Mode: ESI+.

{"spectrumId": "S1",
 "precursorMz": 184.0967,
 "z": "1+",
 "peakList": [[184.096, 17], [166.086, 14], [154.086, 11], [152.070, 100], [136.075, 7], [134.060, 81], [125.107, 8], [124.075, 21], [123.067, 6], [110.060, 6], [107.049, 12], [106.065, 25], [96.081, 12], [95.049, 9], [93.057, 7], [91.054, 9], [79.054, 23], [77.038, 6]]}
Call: C9H14NO3+; most likely C9H13NO3 as [M+H]+. No structure assigned. It comes off at 39 s.
Structure candidates for C9H13NO3 [M+H]+, most likely first: Ginkgotoxin, COCc1c(CO)cnc(C)c1O (0.18) | none of these (0.82)
Peaks: 77.038 C6H5+ | 79.054 C6H7+ | 91.054 C7H7+ loss of C2H7NO3 | 95.049 C6H7O+ loss of C3H7NO2 | 96.081 C6H10N+ loss of C3H4O3 | 106.065 C7H8N+ loss of C2H6O3 | 107.049 C7H7O+ loss of C2H7NO2 | 110.060 C6H8NO+ loss of C3H6O2 | 124.075 C7H10NO+ loss of C2H4O2 | 134.060 C8H8NO+ loss of CH6O2 | 136.075 C8H10NO+ loss of CH4O2 | 152.070 C8H10NO2+ loss of CH4O | 154.086 C8H12NO2+ loss of CH2O | 166.086 C9H12NO2+ loss of H2O | 184.096 precursor

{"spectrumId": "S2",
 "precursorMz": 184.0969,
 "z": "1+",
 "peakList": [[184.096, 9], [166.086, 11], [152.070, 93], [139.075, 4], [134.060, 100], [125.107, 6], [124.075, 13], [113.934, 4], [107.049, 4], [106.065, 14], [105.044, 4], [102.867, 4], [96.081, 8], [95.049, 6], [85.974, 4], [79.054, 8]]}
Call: Neutral formula C9H13NO3 ([M+H]+); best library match Ginkgotoxin, SMILES Cc1ncc(CO)c(COC)c1O. Stereochemistry is not determined. Belongs to Organoheterocyclic compounds > Pyridines and derivatives. It comes off at 45 s.
Peaks: 79.054 C6H7+ | 95.049 C6H7O+ loss of C3H7NO2 | 96.081 C6H10N+ loss of C3H4O3 | 106.065 C7H8N+ loss of C2H6O3 | 124.075 C7H10NO+ loss of C2H4O2 | 134.060 C8H8NO+ loss of CH6O2 | 152.070 C8H10NO2+ loss of CH4O | 184.096 precursor

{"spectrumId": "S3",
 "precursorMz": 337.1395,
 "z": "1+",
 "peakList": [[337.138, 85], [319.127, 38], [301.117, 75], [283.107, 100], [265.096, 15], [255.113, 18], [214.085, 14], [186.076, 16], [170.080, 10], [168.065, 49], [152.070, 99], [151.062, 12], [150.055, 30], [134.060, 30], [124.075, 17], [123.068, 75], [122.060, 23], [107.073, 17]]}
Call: C16H21N2O6+; most likely C16H20N2O6 as [M+H]+. No structure assigned. Class: Pyridines and derivatives. It comes off at 48 s.
Peaks: 107.073 C7H9N+• | 122.060 C7H8NO+ | 123.068 C7H9NO+• | 124.075 C7H10NO+ | 134.060 C8H8NO+ | 150.055 C8H8NO2+ | 151.062 C8H9NO2+• | 152.070 C8H10NO2+ | 168.065 C8H10NO3+ | 170.080 C8H12NO3+ | 186.076 C8H12NO4+ | 214.085 C13H12NO2+ | 255.113 C15H15N2O2+ loss of CH6O4 | 265.096 C16H13N2O2+ loss of H8O4 | 283.107 C16H15N2O3+ loss of 3 H2O | 301.117 C16H17N2O4+ loss of 2 H2O | 319.127 C16H19N2O5+ loss of H2O | 337.138 precursor

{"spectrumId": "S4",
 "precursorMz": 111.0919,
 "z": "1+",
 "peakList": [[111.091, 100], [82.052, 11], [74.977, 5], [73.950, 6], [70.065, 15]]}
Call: Ion formula C6H11N2+; adduct and structure open. It comes off at 49 s.
Peaks: 70.065 C4H8N+ loss of C2H3N | 111.091 precursor

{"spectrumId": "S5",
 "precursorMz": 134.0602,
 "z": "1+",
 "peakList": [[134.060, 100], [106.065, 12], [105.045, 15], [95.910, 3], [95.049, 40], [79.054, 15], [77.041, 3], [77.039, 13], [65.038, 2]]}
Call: Ion formula C8H8NO+; adduct and structure open. It comes off at 50 s.
Peaks: 65.038 C5H5+ loss of C3H3NO | 77.039 C6H5+ loss of C2H3NO | 79.054 C6H7+ loss of C2HNO | 95.049 C6H7O+ loss of C2HN | 106.065 C7H8N+ loss of CO | 134.060 precursor

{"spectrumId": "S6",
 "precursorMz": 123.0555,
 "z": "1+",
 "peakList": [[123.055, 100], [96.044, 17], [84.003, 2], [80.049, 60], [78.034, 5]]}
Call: Ion formula C6H7N2O+; adduct and structure open. Class: Pyridines and derivatives. May be an in-source fragment. It comes off at 51 s.
Peaks: 78.034 C5H4N+ loss of CH3NO | 80.049 C5H6N+ loss of HNCO | 96.044 C5H6NO+ loss of HCN | 123.055 precursor

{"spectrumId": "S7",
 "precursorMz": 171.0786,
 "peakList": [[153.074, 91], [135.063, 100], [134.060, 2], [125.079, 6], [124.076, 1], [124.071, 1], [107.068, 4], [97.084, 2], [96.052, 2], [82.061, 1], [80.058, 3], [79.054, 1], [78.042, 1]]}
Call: No annotation. It comes off at 52 s.

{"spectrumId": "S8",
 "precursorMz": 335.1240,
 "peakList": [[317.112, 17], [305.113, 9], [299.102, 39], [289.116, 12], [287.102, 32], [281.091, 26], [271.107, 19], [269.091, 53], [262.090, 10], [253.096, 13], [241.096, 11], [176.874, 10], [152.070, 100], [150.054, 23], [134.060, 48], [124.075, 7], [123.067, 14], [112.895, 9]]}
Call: No annotation. It comes off at 52 s.

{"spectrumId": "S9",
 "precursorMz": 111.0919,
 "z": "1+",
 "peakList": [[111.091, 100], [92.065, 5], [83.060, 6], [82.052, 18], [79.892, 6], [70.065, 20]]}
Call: Ion formula C6H11N2+; adduct and structure open. It comes off at 54 s.
Peaks: 70.065 C4H8N+ loss of C2H3N | 83.060 C4H7N2+ loss of C2H4 | 111.091 precursor

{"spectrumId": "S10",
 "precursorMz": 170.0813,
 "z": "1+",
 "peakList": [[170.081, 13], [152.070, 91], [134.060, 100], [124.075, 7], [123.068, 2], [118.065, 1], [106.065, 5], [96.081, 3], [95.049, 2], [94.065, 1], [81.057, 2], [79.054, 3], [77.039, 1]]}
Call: pyridoxine, C8H11NO3, [M+H]+, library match (level 2). SMILES c1(CO)cnc(C)c(O)c1CO Isomers are not excluded. (Organoheterocyclic compounds > Pyridines and derivatives). It comes off at 55 s.
Peaks: 79.054 C6H7+ loss of C2H5NO3 | 96.081 C6H10N+ loss of C2H2O3 | 106.065 C7H8N+ loss of CH2O2 + H2O | 124.075 C7H10NO+ loss of CH2O2 | 134.060 C8H8NO+ loss of 2 H2O | 152.070 C8H10NO2+ loss of H2O | 170.081 precursor

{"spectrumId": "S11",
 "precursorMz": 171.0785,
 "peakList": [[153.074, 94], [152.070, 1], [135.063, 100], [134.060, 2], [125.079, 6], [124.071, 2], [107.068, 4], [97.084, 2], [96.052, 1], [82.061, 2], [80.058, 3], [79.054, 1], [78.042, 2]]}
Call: Unassigned. It comes off at 57 s.

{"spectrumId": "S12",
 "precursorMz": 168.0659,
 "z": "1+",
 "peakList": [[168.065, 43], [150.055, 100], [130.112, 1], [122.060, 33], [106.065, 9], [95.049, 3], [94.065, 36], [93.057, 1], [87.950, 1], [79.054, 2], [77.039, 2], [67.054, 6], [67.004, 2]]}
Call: Ion formula C8H10NO3+; adduct and structure open. Class: Pyridines and derivatives. It comes off at 57 s.
Peaks: 67.054 C5H7+ | 94.065 C6H8N+ loss of C2H2O3 | 106.065 C7H8N+ loss of CH2O3 | 122.060 C7H8NO+ loss of CH2O2 | 150.055 C8H8NO2+ loss of H2O | 168.065 precursor

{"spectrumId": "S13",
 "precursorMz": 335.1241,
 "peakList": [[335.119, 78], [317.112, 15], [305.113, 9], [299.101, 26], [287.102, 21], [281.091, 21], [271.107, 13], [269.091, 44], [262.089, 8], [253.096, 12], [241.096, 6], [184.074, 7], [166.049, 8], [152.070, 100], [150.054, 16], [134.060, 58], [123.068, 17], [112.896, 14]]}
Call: No annotation. It comes off at 57 s.

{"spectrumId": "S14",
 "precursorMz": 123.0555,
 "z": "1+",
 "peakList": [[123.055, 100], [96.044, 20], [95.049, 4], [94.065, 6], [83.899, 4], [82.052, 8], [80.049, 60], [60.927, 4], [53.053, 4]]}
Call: Ion formula C6H7N2O+; adduct and structure open. May be an in-source fragment. It comes off at 57 s.
Peaks: 80.049 C5H6N+ loss of HNCO | 96.044 C5H6NO+ loss of HCN | 123.055 precursor

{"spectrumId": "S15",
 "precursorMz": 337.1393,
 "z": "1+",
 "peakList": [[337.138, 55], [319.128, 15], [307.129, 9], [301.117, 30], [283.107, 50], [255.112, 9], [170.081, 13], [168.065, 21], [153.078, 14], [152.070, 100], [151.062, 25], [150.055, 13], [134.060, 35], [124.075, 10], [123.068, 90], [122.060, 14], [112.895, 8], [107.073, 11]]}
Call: C16H21N2O6+; most likely C16H20N2O6 as [M+H]+. No structure assigned. Class: Pyridines and derivatives. It comes off at 59 s.
Peaks: 107.073 C7H9N+• | 122.060 C7H8NO+ | 123.068 C7H9NO+• | 124.075 C7H10NO+ | 134.060 C8H8NO+ | 150.055 C8H8NO2+ | 151.062 C8H9NO2+• | 152.070 C8H10NO2+ | 153.078 C8H11NO2+• | 168.065 C8H10NO3+ | 170.081 C8H12NO3+ | 255.112 C15H15N2O2+ loss of CH6O4 | 283.107 C16H15N2O3+ loss of 3 H2O | 301.117 C16H17N2O4+ loss of 2 H2O | 307.129 C15H19N2O5+ loss of CH2O | 319.128 C16H19N2O5+ loss of H2O | 337.138 precursor

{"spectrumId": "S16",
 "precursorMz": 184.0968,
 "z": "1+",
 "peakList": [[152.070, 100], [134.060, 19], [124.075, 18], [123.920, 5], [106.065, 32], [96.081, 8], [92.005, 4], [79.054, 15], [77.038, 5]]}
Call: C9H14NO3+; most likely C9H13NO3 as [M+H]+. No structure assigned. It comes off at 59 s.
Structure candidates for C9H13NO3 [M+H]+, most likely first: Ginkgotoxin, COCc1c(CO)cnc(C)c1O (0.19) | none of these (0.81)
Peaks: 77.038 C6H5+ | 79.054 C6H7+ | 96.081 C6H10N+ loss of C3H4O3 | 106.065 C7H8N+ loss of C2H6O3 | 124.075 C7H10NO+ loss of C2H4O2 | 134.060 C8H8NO+ loss of CH6O2 | 152.070 C8H10NO2+ loss of CH4O

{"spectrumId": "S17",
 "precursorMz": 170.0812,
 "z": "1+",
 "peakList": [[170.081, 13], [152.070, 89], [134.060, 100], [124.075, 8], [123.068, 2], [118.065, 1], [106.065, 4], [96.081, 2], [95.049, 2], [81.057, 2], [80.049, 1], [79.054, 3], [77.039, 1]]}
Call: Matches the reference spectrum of pyridoxine. Formula C8H11NO3, ion [M+H]+, structure Cc1ncc(CO)c(CO)c1O. (Organoheterocyclic compounds / Pyridines and derivatives). It comes off at 60 s.
Peaks: 79.054 C6H7+ loss of C2H5NO3 | 96.081 C6H10N+ loss of C2H2O3 | 106.065 C7H8N+ loss of CH2O2 + H2O | 124.075 C7H10NO+ loss of CH2O2 | 134.060 C8H8NO+ loss of 2 H2O | 152.070 C8H10NO2+ loss of H2O | 170.081 precursor

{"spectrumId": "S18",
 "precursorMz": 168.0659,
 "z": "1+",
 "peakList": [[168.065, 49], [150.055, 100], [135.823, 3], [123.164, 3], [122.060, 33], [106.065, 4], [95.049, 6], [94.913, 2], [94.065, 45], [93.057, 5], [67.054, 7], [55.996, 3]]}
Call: Ion formula C8H10NO3+; adduct and structure open. Class: Pyridines and derivatives. It comes off at 62 s.
Peaks: 67.054 C5H7+ | 94.065 C6H8N+ loss of C2H2O3 | 95.049 C6H7O+ loss of C2H3NO2 | 122.060 C7H8NO+ loss of CH2O2 | 150.055 C8H8NO2+ loss of H2O | 168.065 precursor

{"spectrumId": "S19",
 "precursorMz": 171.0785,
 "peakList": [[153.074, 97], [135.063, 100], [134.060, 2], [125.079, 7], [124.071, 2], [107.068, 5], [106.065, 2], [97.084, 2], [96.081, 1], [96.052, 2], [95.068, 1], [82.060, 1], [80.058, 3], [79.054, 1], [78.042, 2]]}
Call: No annotation. It comes off at 63 s.

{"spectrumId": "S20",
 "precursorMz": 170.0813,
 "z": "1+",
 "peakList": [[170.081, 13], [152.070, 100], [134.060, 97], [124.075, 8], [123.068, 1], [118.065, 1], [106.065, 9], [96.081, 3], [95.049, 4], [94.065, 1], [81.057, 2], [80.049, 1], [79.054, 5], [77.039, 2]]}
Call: [M+H]+, C8H11NO3, Cc1ncc(CO)c(CO)c1O, pyridoxine [level 2]. Belongs to Organoheterocyclic compounds > Pyridines and derivatives. It comes off at 65 s.
Peaks: 79.054 C6H7+ loss of C2H5NO3 | 96.081 C6H10N+ loss of C2H2O3 | 106.065 C7H8N+ loss of CH2O2 + H2O | 124.075 C7H10NO+ loss of CH2O2 | 134.060 C8H8NO+ loss of 2 H2O | 152.070 C8H10NO2+ loss of H2O | 170.081 precursor

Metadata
Instrument: Thermo Fusion
Material: metabolite standards
Method: positive ion mode
Run type: standard
Project: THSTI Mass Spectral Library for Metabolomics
